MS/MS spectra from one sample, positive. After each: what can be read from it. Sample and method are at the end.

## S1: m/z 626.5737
STRONG, 33-100%: 327.2894 [C20H39O3+]	339.2903 [C21H39O3+]	591.5339 [C38H71O4+]	626.5682 [C38H76NO5+ precursor]. MEDIUM, 8-33%: 609.5422. WEAK, 0-8%: 313.2745 [C19H37O3+]	353.3047 [C22H41O3+]	589.6555.
What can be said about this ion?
Fragments are those of a diacylglycerol. Mass fits DG 17:0_18:1, C38H72O5, as [M+NH4]+. It comes off at 8.1 min.

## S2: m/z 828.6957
STRONG, 33-100%: 810.6794 [C48H92NO8+]	828.6876 [C48H94NO9+ precursor]. MEDIUM, 8-33%: 184.0732 [C9H12O4+•]	630.6161 [C42H80NO2+]	648.6276 [C42H82NO3+]. WEAK, 0-8%: 185.0769	264.2671	618.6193 [C41H80NO2+]	632.6328 [C42H82NO2+]	666.6416 [C42H84NO4+]	815.7010	816.7072	817.7000	818.7062.
Best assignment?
Ion C48H94NO9+; neutral C48H93NO9, RDBE 3; structure open. It comes off at 8.2 min.

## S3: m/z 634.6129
STRONG, 33-100%: 616.6010 [C41H78NO2+]. MEDIUM, 8-33%: 250.2542 [C17H32N+]	634.6133 [C41H80NO3+ precursor]. WEAK, 0-8%: 236.2352	238.2557	262.2556	264.2744	268.2607	586.5886	598.5943 [C41H76NO+].
Best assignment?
Ion C41H80NO3+, likely [M+H]+ of C41H79NO3; structure open. It comes off at 8.2 min.

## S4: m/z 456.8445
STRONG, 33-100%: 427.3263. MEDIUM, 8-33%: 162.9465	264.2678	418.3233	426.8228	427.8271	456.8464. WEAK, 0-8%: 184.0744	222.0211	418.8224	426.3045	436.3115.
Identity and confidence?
Unassigned. It comes off at 8.3 min.

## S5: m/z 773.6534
STRONG, 33-100%: 632.6331 [C42H82NO2+]	773.6517 [C44H90N2O6P+ precursor]. MEDIUM, 8-33%: 184.0735 [C5H15NO4P+]	614.6222 [C42H80NO+]. WEAK, 0-8%: 264.2707 [C18H34N+]	392.3938	712.6098	755.6465 [C44H88N2O5P+].
Best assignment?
The ion is C44H90N2O6P+. Likely class: Organic phosphoric acids and derivatives. It comes off at 8.3 min.

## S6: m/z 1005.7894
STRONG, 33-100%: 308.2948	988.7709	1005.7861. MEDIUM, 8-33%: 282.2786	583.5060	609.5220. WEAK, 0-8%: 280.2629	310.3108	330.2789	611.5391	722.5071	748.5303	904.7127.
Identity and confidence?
Unknown. It comes off at 8.3 min.

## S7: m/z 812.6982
STRONG, 33-100%: 632.6327 [C42H82NO2+]	794.6844 [C48H92NO7+]	812.6885. MEDIUM, 8-33%: 264.2680 [C18H34N+]	614.6219. WEAK, 0-8%: 184.0727	616.6365 [C42H82NO+]	650.6425	671.6302.
Which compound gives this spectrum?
[M+H]+ of C48H93NO8. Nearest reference: HexCer 18:1;O2/24:0; the fit is partial. Double-bond positions are not determined. (hexosylceramide). It comes off at 8.4 min.

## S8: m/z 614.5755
STRONG, 33-100%: 579.5327 [C37H71O4+]. MEDIUM, 8-33%: 313.2739 [C19H37O3+]	341.3051 [C21H41O3+]	614.5711 [C37H76NO5+ precursor]. WEAK, 0-8%: 100.1135	327.2873	597.5579.
What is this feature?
Ion formula probably C37H76NO5+. It comes off at 8.4 min.

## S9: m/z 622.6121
STRONG, 33-100%: 264.2692 [C18H34N+]	604.6018 [C40H78NO2+]. MEDIUM, 8-33%: 282.2800 [C18H36NO+]	586.5919 [C40H76NO+]	622.6129 [C40H80NO3+ precursor]. WEAK, 0-8%: 252.2692 [C17H34N+]	340.3584	574.5917 [C39H76NO+].
Which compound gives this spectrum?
Lipid: Cer 18:1;O2/22:0 (C40H79NO3, [M+H]+). Double-bond positions are not determined. It comes off at 8.4 min.

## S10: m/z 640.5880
STRONG, 33-100%: 339.2898 [C21H39O3+]	341.3050 [C21H41O3+]	605.5497 [C39H73O4+]	640.5866 [C39H78NO5+ precursor]. MEDIUM, 8-33%: 623.5590 [C39H75O5+].
What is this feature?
Level 3: DG 18:0_18:1 | C39H74O5 | [M+NH4]+. It comes off at 8.4 min.

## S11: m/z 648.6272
STRONG, 33-100%: 264.2686 [C18H34N+]	630.6163 [C42H80NO2+]. MEDIUM, 8-33%: 282.2792 [C18H36NO+]	612.6072 [C42H78NO+]	648.6266 [C42H82NO3+ precursor]. WEAK, 0-8%: 252.2683 [C17H34N+]	600.6090 [C41H78NO+].
What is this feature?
Lipid: Cer 18:1;O2/24:1 (C42H81NO3, [M+H]+). It comes off at 8.4 min.

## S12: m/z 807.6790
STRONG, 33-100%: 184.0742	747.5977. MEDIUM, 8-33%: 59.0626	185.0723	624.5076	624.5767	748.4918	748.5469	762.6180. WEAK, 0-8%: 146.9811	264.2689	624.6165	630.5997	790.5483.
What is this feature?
Unknown. It comes off at 8.4 min.

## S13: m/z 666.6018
STRONG, 33-100%: 631.5630	666.6081 [C41H80NO5+ precursor]. MEDIUM, 8-33%: 339.2885 [C21H39O3+]	367.3207 [C23H43O3+]	648.6201. WEAK, 0-8%: 278.2775	313.2723	341.3015	365.3004	369.3488	630.6194	649.5550	649.5812 [C41H77O5+]	649.6774.
What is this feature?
DG 18:1_20:1, C41H76O5, [M+NH4]+; diacylglycerol by its class-specific fragments. It comes off at 8.5 min.

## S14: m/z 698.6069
STRONG, 33-100%: 369.3520 [C27H45+]	698.6074 [C45H80NO4+ precursor]. MEDIUM, 8-33%: 295.2271 [C18H31O3+]	663.5717 [C45H75O3+]. WEAK, 0-8%: 147.1176	161.1329	243.2121	259.2393	277.2182	680.6032.
Annotation?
Ion C45H80NO4+, likely [M+NH4]+ of C45H76O4; structure open. Likely class: Steroids and steroid derivatives. It comes off at 8.5 min.

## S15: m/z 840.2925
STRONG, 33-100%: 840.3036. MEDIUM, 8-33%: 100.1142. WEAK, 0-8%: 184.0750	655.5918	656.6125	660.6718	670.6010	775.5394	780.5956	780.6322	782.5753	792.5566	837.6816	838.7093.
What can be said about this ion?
Unassigned. It comes off at 8.5 min.

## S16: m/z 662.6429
STRONG, 33-100%: 278.2850 [C19H36N+]	644.6329 [C43H82NO2+]. MEDIUM, 8-33%: 626.6219 [C43H80NO+]	662.6420 [C43H84NO3+ precursor]. WEAK, 0-8%: 266.2826	296.2952 [C19H38NO+]	614.6248.
What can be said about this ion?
The ion is C43H84NO3+. Likely class: Sphingolipids. It comes off at 8.6 min.

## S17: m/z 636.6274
STRONG, 33-100%: 264.2682 [C18H34N+]	618.6166 [C41H80NO2+]. MEDIUM, 8-33%: 282.2794 [C18H36NO+]	600.6075 [C41H78NO+]	636.6280 [C41H82NO3+ precursor]. WEAK, 0-8%: 250.2536	252.2684 [C17H34N+]	354.3725	588.6072 [C40H78NO+].
Which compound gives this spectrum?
Lipid: Cer 18:1;O2/23:0 (C41H81NO3, [M+H]+). It comes off at 8.6 min.

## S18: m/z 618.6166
STRONG, 33-100%: 618.6171 [C41H80NO2+ precursor]. MEDIUM, 8-33%: 250.2529 [C17H32N+]	264.2688 [C18H34N+]	600.6053 [C41H78NO+]. WEAK, 0-8%: 238.2528	252.2669	268.2642 [C17H34NO+]	282.2786 [C18H36NO+]	354.3718	588.6115 [C40H78NO+].
Identity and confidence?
The ion is C41H80NO2+. Likely class: Sphingolipids. It comes off at 8.7 min.

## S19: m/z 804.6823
STRONG, 33-100%: 804.6835 [C46H95NO7P+ precursor]. MEDIUM, 8-33%: 184.0726 [C5H15NO4P+]. WEAK, 0-8%: 100.1125 [C6H14N+]	413.2657 [C19H42O7P+]	414.2682	621.4852 [C34H70O7P+]	744.4689	745.4747.
Which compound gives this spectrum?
ether phosphatidylcholine; PC O-38:0; C46H94NO7P; [M+H]+. Sum composition; the individual chains are not resolved. It comes off at 8.7 min.

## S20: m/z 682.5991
STRONG, 33-100%: 409.3314 [C25H45O4+]	682.5984 [C41H80NO6+ precursor]. MEDIUM, 8-33%: 383.3167 [C23H43O4+]	411.3466 [C25H47O4+]	437.3621 [C27H49O4+]	549.4879 [C35H65O4+]	577.5197 [C37H69O4+]. WEAK, 0-8%: 381.3003 [C23H41O4+]	465.3931 [C29H53O4+]	493.4230	521.4588 [C33H61O4+]	605.5496 [C39H73O4+]	664.6599	665.4609.
Identity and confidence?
Lipid: TG 38:1 (C41H76O6, [M+NH4]+). Only the total of carbons and double bonds is known. It comes off at 8.8 min.

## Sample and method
Run details: run type: pooled QC; method: reversed-phase LC-MS, positive mode, QTOF
Data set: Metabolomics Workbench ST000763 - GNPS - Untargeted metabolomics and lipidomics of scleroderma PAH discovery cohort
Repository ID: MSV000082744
